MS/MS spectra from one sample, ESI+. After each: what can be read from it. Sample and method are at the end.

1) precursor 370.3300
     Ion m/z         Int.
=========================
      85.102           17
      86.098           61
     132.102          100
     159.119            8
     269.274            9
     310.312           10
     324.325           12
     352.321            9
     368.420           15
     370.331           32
The ion is C22H44NO3+. RT = 10.3 min.
Annotated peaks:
- 370.331 = C22H44NO3+ precursor
- 352.321 = C22H42NO2+
- 324.325 = C21H42NO+
- 310.312 = C20H40NO+
- 132.102 = C6H14NO2+
- 86.098 = C5H12N+
- 85.102 = C6H13+

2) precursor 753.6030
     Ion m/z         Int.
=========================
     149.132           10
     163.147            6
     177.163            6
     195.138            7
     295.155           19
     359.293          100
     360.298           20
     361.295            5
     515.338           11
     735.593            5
The ion is C48H81O6+. Likely class: Steroids and steroid derivatives. RT = 8.2 min.
Annotated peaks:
- 735.593 = C48H79O5+
- 515.338 = C31H47O6+
- 359.293 = C24H39O2+
- 295.155 = C16H23O5+
- 195.138 = C12H19O2+
- 177.163 = C13H21+
- 163.147 = C12H19+
- 149.132 = C11H17+

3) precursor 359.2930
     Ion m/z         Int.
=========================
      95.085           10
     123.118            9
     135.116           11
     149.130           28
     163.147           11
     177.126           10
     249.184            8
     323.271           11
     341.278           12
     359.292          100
The ion is C24H39O2+. Likely class: Steroids and steroid derivatives. RT = 8.1 min.
Annotated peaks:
- 359.292 = C24H39O2+ precursor
- 323.271 = C24H35+
- 249.184 = C16H25O2+
- 177.126 = C12H17O+
- 163.147 = C12H19+
- 149.130 = C11H17+
- 135.116 = C10H15+
- 123.118 = C9H15+
- 95.085 = C7H11+

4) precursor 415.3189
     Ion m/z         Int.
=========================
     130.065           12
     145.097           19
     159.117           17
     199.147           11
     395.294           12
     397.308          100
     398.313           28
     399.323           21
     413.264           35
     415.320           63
The ion is C27H43O3+. RT = 5.9 min.
Annotated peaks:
- 415.320 = C27H43O3+ precursor
- 397.308 = C27H41O2+
- 199.147 = C15H19+
- 159.117 = C12H15+

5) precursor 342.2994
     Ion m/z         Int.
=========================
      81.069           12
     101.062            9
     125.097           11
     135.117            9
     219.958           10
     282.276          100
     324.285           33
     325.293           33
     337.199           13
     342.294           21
The ion is C20H40NO3+. RT = 9.2 min.
Annotated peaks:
- 342.294 = C20H40NO3+ precursor
- 324.285 = C20H38NO2+
- 282.276 = C18H36NO+
- 135.117 = C10H15+
- 125.097 = C8H13O+
- 81.069 = C6H9+

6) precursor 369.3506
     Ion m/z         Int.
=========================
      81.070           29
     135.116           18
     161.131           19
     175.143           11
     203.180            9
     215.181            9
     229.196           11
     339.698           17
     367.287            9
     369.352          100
The ion is C27H45+. RT = 8.9 min.
Annotated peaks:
- 369.352 = C27H45+ precursor
- 229.196 = C17H25+
- 203.180 = C15H23+
- 161.131 = C12H17+
- 135.116 = C10H15+
- 81.070 = C6H9+

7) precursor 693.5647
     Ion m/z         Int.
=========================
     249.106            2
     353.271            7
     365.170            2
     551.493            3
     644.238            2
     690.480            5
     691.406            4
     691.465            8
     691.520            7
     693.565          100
Unknown. RT = 10.3 min

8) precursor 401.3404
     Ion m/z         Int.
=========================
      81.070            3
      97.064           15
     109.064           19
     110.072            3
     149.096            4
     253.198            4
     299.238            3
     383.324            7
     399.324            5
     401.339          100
The ion is C27H45O2+. RT = 9.9 min.
Annotated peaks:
- 401.339 = C27H45O2+ precursor
- 299.238 = C21H31O+
- 149.096 = C10H13O+
- 109.064 = C7H9O+
- 97.064 = C6H9O+
- 81.070 = C6H9+
Chance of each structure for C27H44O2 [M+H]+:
- CC(C)CC(O)CC(C)C1CCC2C3CCC4=CC(=O)CCC4(C)C3CCC12C: 5%
- CCC(CCC(C)(C)O)C1CCC2C3CCC4=CC(=O)CCC4(C)C3CCC12C: 4%
- COC(CCCC(C)C)C1CCC2C3CCC4=CC(=O)CCC4(C)C3CCC12C: 3%
- not listed: 88%

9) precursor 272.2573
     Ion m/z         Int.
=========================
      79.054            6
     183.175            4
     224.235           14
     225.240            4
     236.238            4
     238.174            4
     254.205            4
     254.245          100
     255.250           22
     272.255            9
Likely formula C16H33NO2 ([M+H]+, ion C16H34NO2+). RT = 6.0 min.
Annotated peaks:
- 272.255 = C16H34NO2+ precursor
- 254.245 = C16H32NO+
- 236.238 = C16H30N+
- 224.235 = C15H30N+
- 79.054 = C6H7+

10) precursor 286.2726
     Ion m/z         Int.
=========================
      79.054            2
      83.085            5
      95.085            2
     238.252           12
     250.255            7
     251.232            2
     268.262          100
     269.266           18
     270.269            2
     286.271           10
The ion is C17H36NO2+. RT = 6.5 min.
Annotated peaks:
- 286.271 = C17H36NO2+ precursor
- 268.262 = C17H34NO+
- 238.252 = C16H32N+
- 83.085 = C6H11+

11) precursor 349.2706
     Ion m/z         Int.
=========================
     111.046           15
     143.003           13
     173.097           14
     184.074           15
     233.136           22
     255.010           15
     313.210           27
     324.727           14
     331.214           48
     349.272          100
No confident match or formula. RT = 9.7 min

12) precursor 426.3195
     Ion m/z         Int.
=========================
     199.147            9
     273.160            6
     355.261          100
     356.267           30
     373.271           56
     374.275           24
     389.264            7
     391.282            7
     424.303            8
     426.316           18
The ion is C24H44NO5+. Likely class: Steroids and steroid derivatives. RT = 5.7 min.
Annotated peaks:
- 426.316 = C24H44NO5+ precursor
- 391.282 = C24H39O4+
- 373.271 = C24H37O3+
- 355.261 = C24H35O2+
- 199.147 = C15H19+

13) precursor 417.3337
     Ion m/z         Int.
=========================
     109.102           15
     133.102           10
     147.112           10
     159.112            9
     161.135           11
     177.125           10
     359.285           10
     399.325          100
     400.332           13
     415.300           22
The ion is C27H45O3+. RT = 8.1 min.
Annotated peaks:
- 399.325 = C27H43O2+
- 177.125 = C12H17O+
- 133.102 = C10H13+
- 109.102 = C8H13+

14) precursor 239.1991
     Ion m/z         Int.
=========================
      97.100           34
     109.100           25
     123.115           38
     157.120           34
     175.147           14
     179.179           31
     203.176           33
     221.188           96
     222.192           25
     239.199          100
The ion is C15H27O2+. RT = 8.2 min.
Annotated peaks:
- 239.199 = C15H27O2+ precursor
- 221.188 = C15H25O+
- 203.176 = C15H23+
- 179.179 = C13H23+
- 175.147 = C13H19+
- 157.120 = C9H17O2+
- 123.115 = C9H15+
- 109.100 = C8H13+
- 97.100 = C7H13+

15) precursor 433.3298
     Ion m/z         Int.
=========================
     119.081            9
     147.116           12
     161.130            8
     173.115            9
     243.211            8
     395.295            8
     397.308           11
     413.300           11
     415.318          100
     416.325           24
The ion is C27H45O4+. RT = 6.7 min.
Annotated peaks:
- 415.318 = C27H43O3+
- 397.308 = C27H41O2+
- 243.211 = C18H27+
- 173.115 = C9H17O3+
- 147.116 = C11H15+

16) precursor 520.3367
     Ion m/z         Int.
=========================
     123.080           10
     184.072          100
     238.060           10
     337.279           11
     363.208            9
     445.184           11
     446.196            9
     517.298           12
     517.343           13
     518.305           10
The ion is C26H51NO7P+. Likely class: Glycerophospholipids. RT = 7.2 min.
Annotated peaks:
- 238.060 = C11H13NO3P+
- 184.072 = C5H15NO4P+
- 123.080 = C8H11O+

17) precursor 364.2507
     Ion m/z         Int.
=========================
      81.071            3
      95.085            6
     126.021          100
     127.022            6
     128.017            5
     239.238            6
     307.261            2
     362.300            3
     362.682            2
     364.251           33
[M+H]+ of C18H37NO4S. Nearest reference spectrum Tau-C16:0, CCCCCCCCCCCCCCCC(=O)NCCS(=O)(=O)O; the fit is partial, so an isomer is as likely. Chain, branch and double-bond positions are not determined. RT = 8.0 min.
Annotated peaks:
- 364.251 = C18H38NO4S+ precursor
- 128.017 = C5H6NOS+
- 126.021 = C2H8NO3S+
- 95.085 = C7H11+
- 81.071 = C6H9+

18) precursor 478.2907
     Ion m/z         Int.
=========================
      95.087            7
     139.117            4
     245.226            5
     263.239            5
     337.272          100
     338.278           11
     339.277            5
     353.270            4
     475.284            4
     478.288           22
[M+H]+ of LPE 18:2, C23H44NO7P (rule-based lipid annotation). RT = 7.1 min.
Annotated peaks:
- 478.288 = C23H45NO7P+ precursor
- 353.270 = C21H37O4+
- 337.272 = C21H37O3+
- 245.226 = C18H29+
- 95.087 = C7H11+

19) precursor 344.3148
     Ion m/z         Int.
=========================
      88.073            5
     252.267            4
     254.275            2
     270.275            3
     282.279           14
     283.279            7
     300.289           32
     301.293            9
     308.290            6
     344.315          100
The ion is C20H42NO3+. RT = 7.4 min.
Annotated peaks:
- 344.315 = C20H42NO3+ precursor
- 308.290 = C20H38NO+
- 300.289 = C18H38NO2+
- 282.279 = C18H36NO+
- 270.275 = C17H36NO+
- 252.267 = C17H34N+
Chance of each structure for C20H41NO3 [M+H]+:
- 4-(hydroxymethyl)-2-methyl-6-tetradecyl-1,3-oxazinan-5-ol, CCCCCCCCCCCCCCC1OC(C)NC(CO)C1O: 10%
- not listed: 90%

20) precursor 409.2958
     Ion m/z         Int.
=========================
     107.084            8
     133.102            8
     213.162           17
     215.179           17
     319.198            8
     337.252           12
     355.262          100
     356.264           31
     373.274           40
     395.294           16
The ion is C24H41O5+. Likely class: Steroids and steroid derivatives. RT = 5.8 min.
Annotated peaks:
- 373.274 = C24H37O3+
- 355.262 = C24H35O2+
- 337.252 = C24H33O+
- 215.179 = C16H23+
- 213.162 = C16H21+
- 133.102 = C10H13+
- 107.084 = C8H11+
Chance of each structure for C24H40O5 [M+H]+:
- cholic acid, CC(CCC(=O)O)C1CCC2C3C(O)CC4CC(O)CCC4(C)C3CC(O)C12C: 10%
- Muricholic acid, CC(CCC(=O)O)C1CCC2C3C(O)C(O)C4CC(O)CCC4(C)C3CCC12C: 4%
- not listed: 86%

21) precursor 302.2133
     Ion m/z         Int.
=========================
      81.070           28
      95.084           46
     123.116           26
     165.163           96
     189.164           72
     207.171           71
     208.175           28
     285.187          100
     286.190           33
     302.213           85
The ion is C16H32NO2S+. RT = 5.9 min.
Annotated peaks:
- 302.213 = C16H32NO2S+ precursor
- 285.187 = C16H29O2S+
- 207.171 = C14H23O+
- 189.164 = C14H21+
- 165.163 = C12H21+
- 123.116 = C9H15+
- 95.084 = C7H11+
- 81.070 = C6H9+

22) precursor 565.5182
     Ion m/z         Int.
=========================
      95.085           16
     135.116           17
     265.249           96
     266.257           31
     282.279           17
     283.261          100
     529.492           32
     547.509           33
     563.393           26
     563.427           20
The ion is C36H69O4+. RT = 10.5 min.
Annotated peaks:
- 547.509 = C36H67O3+
- 529.492 = C36H65O2+
- 283.261 = C18H35O2+
- 265.249 = C18H33O+
- 135.116 = C10H15+
- 95.085 = C7H11+

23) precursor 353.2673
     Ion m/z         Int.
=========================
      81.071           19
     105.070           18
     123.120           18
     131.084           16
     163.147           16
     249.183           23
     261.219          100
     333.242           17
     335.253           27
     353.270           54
The ion is C21H37O4+. RT = 8.6 min.
Annotated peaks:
- 353.270 = C21H37O4+ precursor
- 335.253 = C21H35O3+
- 261.219 = C18H29O+
- 249.183 = C16H25O2+
- 163.147 = C12H19+
- 131.084 = C10H11+
- 105.070 = C8H9+
- 81.071 = C6H9+

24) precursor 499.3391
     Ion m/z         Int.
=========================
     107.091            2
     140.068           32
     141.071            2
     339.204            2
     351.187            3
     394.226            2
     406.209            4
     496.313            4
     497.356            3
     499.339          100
Not annotated. RT = 9.8 min

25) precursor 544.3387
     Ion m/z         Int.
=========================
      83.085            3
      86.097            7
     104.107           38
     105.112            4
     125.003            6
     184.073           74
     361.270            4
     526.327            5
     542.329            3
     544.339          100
LPC 20:4, C28H50NO7P, [M+H]+; lysophosphatidylcholine by its class-specific fragments. Double-bond position and branching are not determined. RT = 7.3 min.
Annotated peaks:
- 544.339 = C28H51NO7P+ precursor
- 526.327 = C28H49NO6P+
- 361.270 = C23H37O3+
- 104.107 = C5H14NO+
- 86.097 = C5H12N+
- 83.085 = C6H11+

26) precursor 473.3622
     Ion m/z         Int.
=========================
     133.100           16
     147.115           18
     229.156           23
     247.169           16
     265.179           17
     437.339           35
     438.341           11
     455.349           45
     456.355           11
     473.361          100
Tentative composition C30H49O4+. RT = 6.1 min.
Annotated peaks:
- 473.361 = C30H49O4+ precursor
- 455.349 = C30H47O3+
- 437.339 = C30H45O2+
- 265.179 = C16H25O3+
- 247.169 = C16H23O2+
- 229.156 = C16H21O+
- 147.115 = C11H15+
- 133.100 = C10H13+

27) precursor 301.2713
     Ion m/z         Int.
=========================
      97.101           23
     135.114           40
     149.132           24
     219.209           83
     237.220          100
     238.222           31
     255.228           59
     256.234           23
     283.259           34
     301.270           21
The ion is C18H37O3+. RT = 9.3 min.
Annotated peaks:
- 301.270 = C18H37O3+ precursor
- 283.259 = C18H35O2+
- 255.228 = C16H31O2+
- 237.220 = C16H29O+
- 219.209 = C16H27+
- 149.132 = C11H17+
- 97.101 = C7H13+

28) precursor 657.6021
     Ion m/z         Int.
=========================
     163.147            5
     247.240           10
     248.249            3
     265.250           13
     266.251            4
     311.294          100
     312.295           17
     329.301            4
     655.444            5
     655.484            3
The ion is C40H81O6+. RT = 10.4 min.
Annotated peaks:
- 311.294 = C20H39O2+
- 265.250 = C18H33O+
- 247.240 = C18H31+
- 163.147 = C12H19+

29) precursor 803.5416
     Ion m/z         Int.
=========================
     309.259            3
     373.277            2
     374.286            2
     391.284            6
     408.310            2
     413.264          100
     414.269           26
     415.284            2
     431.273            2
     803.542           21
The ion is C48H76NaO8+. Likely class: Steroids and steroid derivatives. RT = 6.3 min

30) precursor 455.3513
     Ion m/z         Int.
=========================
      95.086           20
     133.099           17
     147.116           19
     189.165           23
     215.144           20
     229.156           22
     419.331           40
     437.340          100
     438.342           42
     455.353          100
The ion is C30H47O3+. RT = 6.1 min.
Annotated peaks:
- 455.353 = C30H47O3+ precursor
- 437.340 = C30H45O2+
- 419.331 = C30H43O+
- 229.156 = C16H21O+
- 215.144 = C15H19O+
- 147.116 = C11H15+
- 133.099 = C10H13+
- 95.086 = C7H11+
Chance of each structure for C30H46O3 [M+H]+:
- Ganoderic Acid Y, CC(=CCCC(C)C1CCC2(C)C3=CCC4C(C)(CCC(O)C4(C)C)C3=CCC12C)C(=O)O: 10%
- not listed: 90%

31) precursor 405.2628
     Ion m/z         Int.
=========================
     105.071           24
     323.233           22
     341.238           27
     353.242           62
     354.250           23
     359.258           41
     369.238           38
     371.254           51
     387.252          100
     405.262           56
The ion is C24H37O5+. Likely class: Steroids and steroid derivatives. RT = 5.5 min.
Annotated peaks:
- 405.262 = C24H37O5+ precursor
- 387.252 = C24H35O4+
- 369.238 = C24H33O3+
- 359.258 = C23H35O3+
- 323.233 = C23H31O+
- 105.071 = C8H9+
Chance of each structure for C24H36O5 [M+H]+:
- 3alpha-Hydroxy-1,7-dioxo-5beta-cholan-24-oic Acid, CC(CCC(=O)O)C1CCC2C3C(=O)CC4CC(O)CC(=O)C4(C)C3CCC12C: 5%
- 6,7-diketolithocholic acid, CC(CCC(=O)O)C1CCC2C3C(=O)C(=O)C4CC(O)CCC4(C)C3CCC12C: 4%
- CC(CCC(=O)O)C1CCC2C1(C)CCC1C23C=CC2(CC(O)CCC12C)OO3: 4%
- not listed: 87%

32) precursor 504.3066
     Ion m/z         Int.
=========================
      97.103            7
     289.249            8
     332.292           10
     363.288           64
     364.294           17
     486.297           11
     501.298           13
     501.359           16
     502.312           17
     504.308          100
LPE 20:3, C25H46NO7P, [M+H]+; lysophosphatidylethanolamine by its class-specific fragments. The chain is known only by its carbons and double bonds. RT = 7.5 min.
Annotated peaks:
- 504.308 = C25H47NO7P+ precursor
- 486.297 = C25H45NO6P+
- 363.288 = C23H39O3+
- 332.292 = C22H38NO+
- 289.249 = C20H33O+

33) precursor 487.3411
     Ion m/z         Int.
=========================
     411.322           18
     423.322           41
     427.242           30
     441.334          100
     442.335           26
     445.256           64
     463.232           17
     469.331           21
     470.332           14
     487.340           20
The ion is C30H47O5+. RT = 5.5 min.
Annotated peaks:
- 487.340 = C30H47O5+ precursor
- 469.331 = C30H45O4+
- 441.334 = C29H45O3+
- 423.322 = C29H43O2+
- 411.322 = C28H43O2+

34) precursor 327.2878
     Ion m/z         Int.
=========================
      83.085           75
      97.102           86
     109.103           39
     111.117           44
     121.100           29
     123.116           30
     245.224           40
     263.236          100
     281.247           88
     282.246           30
The ion is C20H39O3+. Likely class: Fatty Acyls. RT = 9.6 min.
Annotated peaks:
- 281.247 = C18H33O2+
- 263.236 = C18H31O+
- 245.224 = C18H29+
- 123.116 = C9H15+
- 121.100 = C9H13+
- 111.117 = C8H15+
- 97.102 = C7H13+
- 83.085 = C6H11+

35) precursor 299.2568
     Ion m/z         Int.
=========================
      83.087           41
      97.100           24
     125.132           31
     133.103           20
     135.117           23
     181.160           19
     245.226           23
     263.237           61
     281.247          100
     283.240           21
The ion is C18H35O3+. RT = 7.7 min.
Annotated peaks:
- 281.247 = C18H33O2+
- 263.237 = C18H31O+
- 245.226 = C18H29+
- 135.117 = C10H15+
- 125.132 = C9H17+
- 97.100 = C7H13+
- 83.087 = C6H11+

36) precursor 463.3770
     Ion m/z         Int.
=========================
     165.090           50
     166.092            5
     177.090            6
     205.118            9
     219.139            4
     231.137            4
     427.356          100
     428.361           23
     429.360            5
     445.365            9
The ion is C29H51O4+. Likely class: Prenol lipids. RT = 10.1 min.
Annotated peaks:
- 445.365 = C29H49O3+
- 427.356 = C29H47O2+
- 177.090 = C11H13O2+
- 165.090 = C10H13O2+

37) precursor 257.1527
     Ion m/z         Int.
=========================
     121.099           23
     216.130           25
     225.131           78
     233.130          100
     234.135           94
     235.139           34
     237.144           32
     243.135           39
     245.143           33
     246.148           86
No confident match or formula. RT = 6.8 min

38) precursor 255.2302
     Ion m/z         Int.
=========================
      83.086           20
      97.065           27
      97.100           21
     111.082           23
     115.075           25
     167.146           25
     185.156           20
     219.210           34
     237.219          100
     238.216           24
The ion is C16H31O2+. RT = 9.5 min.
Annotated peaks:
- 237.219 = C16H29O+
- 219.210 = C16H27+
- 115.075 = C6H11O2+
- 97.100 = C7H13+
- 97.065 = C6H9O+
- 83.086 = C6H11+

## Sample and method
Species: Mus musculus
Instrument: maXis
Preparation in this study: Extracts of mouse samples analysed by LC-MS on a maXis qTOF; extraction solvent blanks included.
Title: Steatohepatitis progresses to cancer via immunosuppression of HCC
Keywords: HCC, NAFLD, NASH
Accession: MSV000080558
